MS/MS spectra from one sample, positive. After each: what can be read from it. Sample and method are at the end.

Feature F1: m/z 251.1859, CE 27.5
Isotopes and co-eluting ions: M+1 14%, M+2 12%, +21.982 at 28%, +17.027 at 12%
**>60%** 59.0501 [C3H7O+]
**25-60%** 101.0967 [C6H13O+],89.0604 [C4H9O2+]
**5-25%** 117.0915 [C6H13O2+],98.9848,81.0706 [C6H9+],95.0862 [C7H11+],96.9633,57.0708 [C4H9+],107.0861 [C8H11+],121.1017,133.0863 [C6H13O3+],83.0863 [C6H11+],109.1017 [C8H13+],93.0705 [C7H9+],67.0551 [C5H7+],135.0807 [C9H11O+],233.1906,69.0708 [C5H9+],75.0448 [C3H7O2+],57.0344 [C3H5O+],149.0966 [C10H13O+],215.1798,149.1177
**<5%** 135.1170,55.0552 [C4H7+],119.1071 [C6H15O2+],71.0863 [C5H11+],95.0498 [C6H7O+],191.1800,61.0656 [C3H9O+],97.0655 [C6H9O+],159.0423,159.1172,149.1329,131.0859 [C10H11+]
What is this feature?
C12H27O5+; most likely C12H26O5 as [M+H]+. No structure assigned. (p = 0.98). Eluted at 2067 s.

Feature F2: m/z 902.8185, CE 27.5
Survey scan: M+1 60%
**>60%** 603.5358 [C39H71O4+]
**5-25%** 265.2530 [C18H33O+],95.0862 [C7H11+],83.0863 [C6H11+],81.0706 [C6H9+],121.1016,135.1173,97.1019 [C7H13+],109.1017 [C8H13+],69.0707 [C5H9+],67.0550 [C5H7+],111.1174 [C8H15+],149.1328,123.1173,96.9648,247.2430 [C18H31+],339.2902 [C21H39O3+],71.0863 [C5H11+]
**<5%** 107.0861 [C8H11+],67.0596,165.1642 [C12H21+],93.0705 [C7H9+],89.0604,605.5483,85.1020,133.0863,137.1329,97.0653
Identity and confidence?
Level 3: TG 54:3 | C57H104O6 | [M+NH4]+. Eluted at 2067 s.

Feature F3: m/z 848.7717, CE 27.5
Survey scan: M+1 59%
**>60%** 549.4891 [C35H65O4+]
**25-60%** 575.5044 [C37H67O4+],95.0862 [C7H11+],577.5201 [C37H69O4+],81.0707 [C6H9+],83.0863 [C6H11+],109.1017 [C8H13+]
**5-25%** 69.0707 [C5H9+],97.1018 [C7H13+],135.1171,121.1016,67.0551 [C5H7+],603.5355 [C39H71O4+],265.2531 [C18H33O+],123.1173,71.0864 [C5H11+],111.1173 [C8H15+],85.1019 [C6H13+],149.1328,237.2220 [C16H29O+],96.9636,137.1328,239.2371,247.2422 [C18H31+],551.5026,219.2113 [C16H27+],339.2897
**<5%** 125.1328 [C9H17+],93.0705 [C7H9+],61.0544,107.0861 [C8H11+],89.0604,313.2747,151.1483,85.0655,165.1641
Best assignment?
[M+NH4]+ of TG 50:2, C53H98O6 (rule-based lipid annotation). Eluted at 2066 s.

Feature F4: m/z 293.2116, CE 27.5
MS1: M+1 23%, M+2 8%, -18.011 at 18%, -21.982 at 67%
**>60%** 101.0603 [C5H9O2+],293.2112 [precursor]
**25-60%** 275.2007
**5-25%** 193.1591 [C13H21O+],81.0706 [C6H9+],96.9652,247.2063 [C17H27O+ (loss of CH2O2)],95.0861 [C7H11+],95.0498 [C6H7O+],90.9774,93.0705 [C7H9+],135.0807 [C9H11O+],149.0964 [C10H13O+],121.1018,71.0863 [C5H11+],257.1906 [C18H25O+ (loss of 2 H2O)],79.0549 [C6H7+],57.0707 [C4H9+],109.0653 [C7H9O+],107.0861 [C8H11+],67.0550 [C5H7+],123.0807 [C8H11O+],159.1170 [C12H15+],137.0600 [C8H9O2+],113.0603 [C6H9O2+],131.0858 [C10H11+],119.0859 [C9H11+],191.1434 [C13H19O+],109.1018 [C8H13+],91.0549 [C7H7+],239.1797 [C18H23+ (loss of 3 H2O)],165.1276 [C11H17O+],97.0653 [C6H9O+],139.0760 [C8H11O2+],105.0706 [C8H9+],179.1435 [C12H19O+]
Which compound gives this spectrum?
The ion is C18H29O3+. (p = 1.00). Eluted at 2064 s.

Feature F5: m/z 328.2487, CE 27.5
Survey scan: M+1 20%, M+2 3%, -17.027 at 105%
**>60%** 293.2116 [C18H29O3+ (loss of H2O + NH3)],66.0997,275.2010 [C18H27O2+ (loss of 2 H2O + NH3)],98.9848,95.0861 [C7H11+]
**25-60%** 57.0708 [C4H9+],81.0706 [C6H9+],193.1590 [C13H21O+],139.0757 [C8H11O2+],133.0862,67.0550 [C5H7+],71.0863 [C5H11+],247.2064 [C17H27O+ (loss of CH7NO3)],135.0807 [C9H11O+],141.1277 [C9H17O+],96.9659,83.0862 [C6H11+],121.1015
**5-25%** 109.0653 [C7H9O+],89.0604,127.1122 [C8H15O+],135.1174,109.1016 [C8H13+],96.9630,137.0600 [C8H9O2+],161.1330 [C12H17+],131.0861 [C10H11+],117.0702 [C9H9+],164.9208,149.0965 [C10H13O+],137.1327,119.0860 [C9H11+],93.0706 [C7H9+],257.1907 [C18H25O+ (loss of H9NO3)],113.0601 [C6H9O2+],91.0549 [C7H7+]
What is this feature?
C18H34NO4+; most likely C18H30O4 as [M+NH4]+. No structure assigned. (p = 0.98). Eluted at 2064 s.

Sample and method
Species: Homo sapiens
MS platform: Thermo Q Exactive Orbitrap
Sample metadata: clinical group: healthy; material: adipose tissue; extract: hexane phase (neutral lipids); extraction phase: HEX; chromatography: Reversed phase; Thermo Accucore C18 (150 x 2.1mm,2.6um); sample source: Gluteal WAT
Project: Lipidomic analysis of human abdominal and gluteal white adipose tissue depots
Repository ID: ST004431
